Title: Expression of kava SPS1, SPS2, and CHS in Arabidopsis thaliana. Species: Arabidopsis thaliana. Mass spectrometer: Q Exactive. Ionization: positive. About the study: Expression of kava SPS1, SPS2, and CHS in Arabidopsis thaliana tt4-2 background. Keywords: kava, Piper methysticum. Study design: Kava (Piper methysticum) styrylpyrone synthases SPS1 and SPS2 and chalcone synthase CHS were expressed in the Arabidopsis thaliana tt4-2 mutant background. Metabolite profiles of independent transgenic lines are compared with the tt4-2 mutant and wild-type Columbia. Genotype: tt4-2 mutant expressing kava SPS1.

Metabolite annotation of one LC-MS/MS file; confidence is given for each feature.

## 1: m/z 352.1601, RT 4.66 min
69.0700:40[C5H9+] 85.0284:90[C4H5O2+] 97.0284:44[C5H5O2+] 105.0183:83[C3H5O4+] 109.0284:27[C6H5O2+] 127.0390:100[C6H7O3+] 145.0496:60[C6H9O4+] 159.0289:25[C6H7O5+ (loss of C8H19NO4)] 195.1016:21[C11H15O3+ (loss of C3H11NO6)] 231.0497:18
Call: Ion C14H26NO9+, likely [M+NH4]+ of C14H22O9; structure open.
Candidates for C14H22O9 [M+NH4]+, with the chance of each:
  CC(C)=CCOC1OC(COC(=O)CC(=O)O)C(O)C(O)C1O (in silico): 10%
  C=CC(C)(C)OC1OC(COC(=O)CC(=O)O)C(O)C(O)C1O (in silico): 4%
  not listed: 86%

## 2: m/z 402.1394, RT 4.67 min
145.0285:8[C9H5O2+] 177.0547:100[C10H9O3+] 219.0650:24[C12H11O4+ (loss of C5H13NO6)] 251.0913:49[C13H15O5+ (loss of C4H9NO5)]
Call: Ion C17H24NO10+, likely [M+NH4]+ of C17H20O10; structure open. Likely class: Cinnamic acids and derivatives.

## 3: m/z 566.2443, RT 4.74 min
85.0283:15[C4H5O2+] 99.0441:60[C5H7O2+] 111.0804:25[C7H11O+] 133.1012:48[C10H13+] 161.0961:100[C11H13O+] 163.1116:35[C11H15O+] 179.1065:99[C11H15O2+] 189.0910:74[C12H13O2+] 207.1018:40[C12H15O3+] 225.1120:83[C12H17O4+]
Call: Ion formula C24H40NO14+; adduct and structure open.

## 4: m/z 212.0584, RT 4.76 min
89.0597:1 94.0651:2[C6H8N+ (loss of C3H3ClN2O)] 99.0553:12[C4H7N2O+ (loss of C5H4ClN)] 119.0604:2[C7H7N2+ (loss of C2H4ClNO)] 126.0109:3[C6H5ClN+ (loss of C3H6N2O)] 128.0262:46[C6H7ClN+ (loss of C3H4N2O)] 195.0319:2[C9H8ClN2O+ (loss of NH3)] 212.0585:100[precursor]
Call: C9H11ClN3O+ fits the precursor and fragments; [M+H]+ of C9H10ClN3O. Structure not assigned.

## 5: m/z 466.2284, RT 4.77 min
81.0699:12[C6H9+] 121.1012:26[C9H13+] 131.0856:23[C10H11+] 143.0703:34[C7H11O3+] 149.0962:33[C10H13O+] 177.0910:23[C11H13O2+] 195.1016:39[C11H15O3+] 201.1123:13[C10H17O4+] 217.1067:10[C10H17O5+] 269.1383:100[C14H21O5+ (loss of C6H15NO6)]
Call: Ion C20H36NO11+, likely [M+NH4]+ of C20H32O11; structure open.

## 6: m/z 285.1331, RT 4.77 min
69.0336:100[C4H5O+] 83.0491:35[C5H7O+] 85.0284:31[C4H5O2+] 87.0441:12[C4H7O2+ (loss of C10H14O4)] 93.0700:12[C7H9+ (loss of C7H12O6)] 103.0390:16[C4H7O3+ (loss of C10H14O3)] 111.0441:39[C6H7O2+ (loss of C8H14O4)] 121.0648:58[C8H9O+ (loss of C6H12O5)] 129.0546:52[C6H9O3+ (loss of C8H12O3)] 147.0652:19[C6H11O4+ (loss of C8H10O2)]
Call: Ion C14H21O6+, likely [M+H]+ of C14H20O6; structure open.
Candidates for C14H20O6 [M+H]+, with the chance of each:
  Cc1ccc(C2OCC(O)C(C(O)C(O)CO)O2)cc1: 6%
  Cc1ccc(C2OC(CO)C(O)C(C(O)CO)O2)cc1: 6%
  OCC(O)C1OCc2ccccc2COC1C(O)CO: 6%
  not listed: 82%

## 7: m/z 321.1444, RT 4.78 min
122.0602:18[C7H8NO+ (loss of C9H13NO4)] 123.1169:5[C9H15+ (loss of C7H6N2O5)] 136.0760:5[C8H10NO+ (loss of C8H11NO4)] 164.0706:100[C9H10NO2+ (loss of C7H11NO3)] 182.0812:65[C9H12NO3+ (loss of C7H9NO2)]
Call: Ion formula C16H21N2O5+; adduct and structure open.

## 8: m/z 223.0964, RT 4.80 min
87.0441:11[C4H7O2+ (loss of C8H8O2)] 109.0650:7[C7H9O+ (loss of C5H6O3)] 117.0697:7[C9H9+ (loss of C3H6O4)] 121.0649:11[C8H9O+ (loss of C4H6O3)] 137.0598:7[C8H9O2+ (loss of C4H6O2)] 137.0961:28[C9H13O+ (loss of C3H2O3)] 145.0648:51[C10H9O+ (loss of C2H6O3)] 163.0753:66[C10H11O2+ (loss of C2H4O2)] 177.0909:100[C11H13O2+ (loss of CH2O2)] 205.0859:92[C12H13O3+ (loss of H2O)]
Call: Ion formula C12H15O4+; adduct and structure open.

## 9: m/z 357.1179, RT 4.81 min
89.0233:28[C3H5O3+] 131.0492:9[C9H7O+] 137.0598:28[C8H9O2+] 145.0648:21[C10H9O+] 163.0753:66[C10H11O2+ (loss of C6H10O7)] 177.0909:61[C11H13O2+ (loss of C5H8O7)] 181.0496:5[C9H9O4+ (loss of C7H12O5)] 205.0859:100[C12H13O3+ (loss of C4H8O6)] 223.0948:6 270.1122:4
Call: Ion C16H21O9+, likely [M+H]+ of C16H20O9; structure open.

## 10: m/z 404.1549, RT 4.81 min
75.0441:4 85.0284:4[C4H5O2+] 91.0543:54[C7H7+] 137.0598:17[C8H9O2+] 141.0183:8[C6H5O4+] 159.0288:2 193.0860:100[C11H13O3+] 207.0649:7[C11H11O4+ (loss of C6H15NO6)] 207.1383:3 211.0966:7[C11H15O4+ (loss of C6H11NO6)]
Call: Ion C17H26NO10+, likely [M+NH4]+ of C17H22O10; structure open. Likely class: Organooxygen compounds.
Candidates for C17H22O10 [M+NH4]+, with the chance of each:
  O=C(Cc1ccccc1)OCC(CO)OC1OC(C(=O)O)C(O)C(O)C1O (in silico): 7%
  O=C(Cc1ccccc1)OCC(O)COC1OC(C(=O)O)C(O)C(O)C1O (in silico): 4%
  not listed: 89%

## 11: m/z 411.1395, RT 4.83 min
81.0334:25[C5H5O+] 99.0438:5[C5H7O2+] 175.0863:10[C10H11N2O+] 191.0815:100[C10H11N2O2+] 231.0658:15[C13H11O4+ (loss of C5H12N2O5)] 289.1187:15[C15H17N2O4+ (loss of C3H6O5)] 307.1283:35[C15H19N2O5+ (loss of C3H4O4)] 325.1393:17[C15H21N2O6+ (loss of C3H2O3)] 375.1179:12[C18H19N2O7+ (loss of 2 H2O)] 393.1313:5
Call: Ion C18H23N2O9+, likely [M+H]+ of C18H22N2O9; structure open. Likely class: Diazanaphthalenes.
Candidates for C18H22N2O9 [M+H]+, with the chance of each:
  Cc1cc2[nH]c(=O)c(=O)n(CC(O)C(O)C(O)COC(=O)CC(=O)O)c2cc1C (in silico): 19%
  not listed: 81%

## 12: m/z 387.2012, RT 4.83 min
85.0284:58[C4H5O2+] 97.0284:18[C5H5O2+] 123.0803:21[C8H11O+] 127.0390:28[C6H7O3+] 145.0495:40[C6H9O4+] 151.0753:89[C9H11O2+] 163.1117:68[C11H15O+] 181.1223:39[C11H17O2+] 189.1272:37[C13H17O+ (loss of C6H14O7)] 207.1379:100[C13H19O2+ (loss of C6H12O6)]
Call: Ion formula C19H31O8+; adduct and structure open.

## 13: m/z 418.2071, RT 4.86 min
85.0284:6[C4H5O2+] 137.0959:3 161.0961:5[C11H13O+] 165.0544:2 193.1223:3 203.1066:20[C13H15O2+] 221.1171:70[C13H17O3+ (loss of C6H15NO6)] 239.1277:100[C13H19O4+ (loss of C6H13NO5)]
Call: Ion C19H32NO9+, likely [M+NH4]+ of C19H28O9; structure open.
Candidates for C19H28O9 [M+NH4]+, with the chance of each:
  CC(=O)C=CC12OC1(C)C(=O)C(OC1OC(CO)C(O)C(O)C1O)CC2(C)C: 21%
  Hexose +, CC1=CC(=O)CC(C)(C)C1(O)C=CC(=O)COC1OC(CO)C(O)C(O)C1O: 8%
  CC(=O)C=CC12OC1(C)C(OC1OC(CO)C(O)C(O)C1O)C(=O)CC2(C)C (in silico): 6%
  not listed: 65%

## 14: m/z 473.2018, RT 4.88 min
85.0648:28[C5H9O+] 95.0856:100[C7H11+] 113.0597:41[C6H9O2+] 119.0856:25[C9H11+] 123.0804:78[C8H11O+] 135.1168:44[C10H15+] 149.0961:73[C10H13O+] 161.1325:35[C12H17+] 189.1274:48[C13H17O+] 207.1380:89[C13H19O2+]
Call: Ion formula C22H33O11+; adduct and structure open.

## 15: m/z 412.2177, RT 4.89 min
69.0700:43[C5H9+] 85.0284:60[C4H5O2+] 97.0285:20[C5H5O2+] 105.0183:72[C3H5O4+] 109.0286:33[C6H5O2+] 111.1169:59[C8H15+] 127.0391:100[C6H7O3+] 129.1275:78[C8H17O+] 145.0496:30[C6H9O4+] 231.0498:25
Call: Ion C17H34NO10+, likely [M+NH4]+ of C17H30O10; structure open. Likely class: Fatty Acyls.

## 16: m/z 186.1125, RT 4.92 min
79.0210:4 84.0809:8[C5H10N+ (loss of C4H6O3)] 84.9598:9 93.0367:5 112.1123:4 122.0967:8[C8H12N+ (loss of CH2O2 + H2O)] 140.0709:3 140.1070:100[C8H14NO+ (loss of CH2O2)] 163.1147:17 186.1127:77[precursor]
Call: Ion C9H16NO3+, likely [M+H]+ of C9H15NO3; structure open. Likely class: Carboxylic acids and derivatives.

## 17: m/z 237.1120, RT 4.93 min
85.0284:100[C4H5O2+ (loss of C9H12O2)] 125.0599:30[C7H9O2+ (loss of C6H8O2)] 135.0805:49[C9H11O+ (loss of C4H6O3)] 153.0909:25[C9H13O2+ (loss of C4H4O2)] 172.9431:18 177.0911:71[C11H13O2+ (loss of C2H4O2)] 190.9539:21 191.1068:19[C12H15O2+ (loss of CH2O2)] 209.1169:32[C12H17O3+ (loss of CO)] 219.1017:39[C13H15O3+ (loss of H2O)]
Call: Ion C13H17O4+, likely [M+H]+ of C13H16O4; structure open.
Candidates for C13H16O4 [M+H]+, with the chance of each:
  CC1(C)CC(=O)C2=C(C1)OC1OC(=O)CC21C: 8%
  CC1(C)CC(=O)C2=C(C1)OC1(C)OC(=O)CC21: 5%
  not listed: 87%

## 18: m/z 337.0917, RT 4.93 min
115.0541:2 143.0492:7[C10H7O+ (loss of C6H10O7)] 160.0520:4 161.0598:100[C10H9O2+ (loss of C6H8O6)] 175.0754:72[C11H11O2+ (loss of C5H6O6)] 178.1061:2 203.0702:11[C12H11O3+ (loss of C4H6O5)]
Call: Ion formula C16H17O8+; adduct and structure open.

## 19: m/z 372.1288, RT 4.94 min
143.0494:4[C10H7O+] 147.0839:2 161.0597:100[C10H9O2+] 175.0754:94[C11H11O2+ (loss of C5H11NO7)] 203.0706:12[C12H11O3+ (loss of C4H11NO6)]
Call: Ion formula C16H22NO9+; adduct and structure open.

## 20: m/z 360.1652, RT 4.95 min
69.0336:4[C4H5O+] 85.0285:58[C4H5O2+] 91.0390:6[C3H7O3+] 91.0542:4[C7H7+] 97.0285:15[C5H5O2+] 109.0284:4 117.0699:100[C9H9+] 127.0390:20[C6H7O3+] 135.0805:14[C9H11O+] 145.0496:26[C6H9O4+]
Call: Ion C16H26NO8+, likely [M+NH4]+ of C16H22O8; structure open.

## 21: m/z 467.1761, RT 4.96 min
69.0335:15[C4H5O+] 81.0334:13[C5H5O+] 85.0284:14[C4H5O2+] 97.0285:17[C5H5O2+] 97.1013:39[C7H13+] 105.0183:13[C3H5O4+] 109.0285:61[C6H5O2+] 115.1121:18[C7H15O+] 127.0390:100[C6H7O3+] 409.1823:14
Call: Ion formula C19H31O13+; adduct and structure open.

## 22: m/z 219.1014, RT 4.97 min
131.0857:14[C10H11+ (loss of C3H4O3)] 157.0649:11[C11H9O+ (loss of C2H6O2)] 159.0805:23[C11H11O+ (loss of C2H4O2)] 172.9425:9 174.0676:23[C11H10O2+•] 175.0752:10[C11H11O2+ (loss of C2H4O)] 189.0910:91[C12H13O2+ (loss of CH2O)] 191.1064:9[C12H15O2+ (loss of CO)] 201.0910:37[C13H13O2+ (loss of H2O)] 219.1015:100[precursor]
Call: Ion formula C13H15O3+; adduct and structure open.

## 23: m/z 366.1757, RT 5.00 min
69.0337:13[C4H5O+] 85.0284:93[C4H5O2+] 87.0077:19[C3H3O3+] 97.0285:27[C5H5O2+] 105.0183:100[C3H5O4+] 109.0285:29[C6H5O2+] 127.0390:93[C6H7O3+] 145.0496:38[C6H9O4+] 159.0288:17[C6H7O5+] 231.0495:21
Call: Ion C15H28NO9+, likely [M+NH4]+ of C15H24O9; structure open.
Candidates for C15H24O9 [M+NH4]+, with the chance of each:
  CCC=CCCOC1OC(COC(=O)CC(=O)O)C(O)C(O)C1O: 43%
  not listed: 57%

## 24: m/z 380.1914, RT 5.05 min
85.0284:5[C4H5O2+] 109.1013:13[C8H13+] 121.1009:3 125.0598:7[C7H9O2+] 137.0962:45[C9H13O+] 145.0495:5[C6H9O4+] 155.1067:73[C9H15O2+] 165.0910:100[C10H13O2+] 183.1016:60[C10H15O3+ (loss of C6H15NO6)] 201.1122:79[C10H17O4+ (loss of C6H13NO5)]
Call: Ion C16H30NO9+, likely [M+NH4]+ of C16H26O9; structure open.

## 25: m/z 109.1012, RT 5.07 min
55.0545:4[C4H7+ (loss of C4H6)] 67.0543:91[C5H7+ (loss of C3H6)] 69.0700:3 74.9977:2 77.0012:3 79.0542:3 81.0699:29[C6H9+ (loss of C2H4)] 86.0064:17 107.0855:5 109.1012:100[precursor]
Call: Ion formula probably C8H13+.

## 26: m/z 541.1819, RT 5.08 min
76.0216:19[C2H6NS+] 145.0608:15[C5H9N2O3+] 162.0219:31[C5H8NO3S+] 170.0999:18[C9H16NS+] 179.0485:45 192.1416:49[C9H22NOS+] 199.0714:34[C8H11N2O4+] 233.0589:20 234.0981:100 292.0856:29[C11H18NO6S+]
Call: Ion C20H37N4O7S3+, likely [M+H]+ of C20H36N4O7S3; structure open. Likely class: Carboxylic acids and derivatives.

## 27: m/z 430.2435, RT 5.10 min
81.0699:3 84.0808:2 102.0913:3 115.0389:5[C5H7O3+] 123.1168:24[C9H15+] 159.0652:11[C7H11O4+] 176.0917:5[C7H14NO4+] 216.1230:100[C10H18NO4+] 242.1386:4 430.2435:6[precursor]
Call: Ion formula C21H36NO8+; adduct and structure open. Likely class: Carboxylic acids and derivatives.

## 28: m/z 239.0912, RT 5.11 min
72.0808:14 89.0596:7[C4H9O2+ (loss of C8H6O3)] 91.0542:7[C7H7+ (loss of C5H8O5)] 95.0492:42[C6H7O+ (loss of C6H8O4)] 119.0492:28[C8H7O+ (loss of C4H8O4)] 137.0601:5[C8H9O2+ (loss of C4H6O3)] 147.0442:100[C9H7O2+ (loss of C3H8O3)] 151.0756:5[C9H11O2+ (loss of C3H4O3)] 179.0701:15[C10H11O3+ (loss of C2H4O2)]
Call: Ion formula C12H15O5+; adduct and structure open.

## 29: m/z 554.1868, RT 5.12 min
137.0599:8[C8H9O2+] 145.0286:8[C9H5O2+] 149.0601:11[C9H9O2+] 167.0701:14[C9H11O3+] 177.0547:100[C10H9O3+] 181.0858:15[C10H13O3+] 191.0701:11[C11H11O3+] 192.0780:12[C11H12O3+•] 201.0546:43[C12H9O3+] 209.0809:43[C11H13O4+]
Call: Ion formula C25H32NO13+; adduct and structure open.

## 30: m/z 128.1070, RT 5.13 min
55.0545:17[C4H7+ (loss of C3H7NO)] 82.0652:11[C5H8N+ (loss of C2H6O)] 83.0856:100[C6H11+ (loss of CH3NO)] 84.0151:13 86.0600:4 93.0203:10 100.0758:4[C5H10NO+ (loss of C2H4)] 110.0601:3 110.1047:6 128.1071:86[precursor]
Call: Ion formula C7H14NO+; adduct and structure open.
Candidates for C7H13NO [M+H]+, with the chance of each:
  N-Cyclohexylformamide, O=CNC1CCCCC1: 38%
  Cyclohexanecarboxamide, NC(=O)C1CCCCC1: 6%
  not listed: 56%
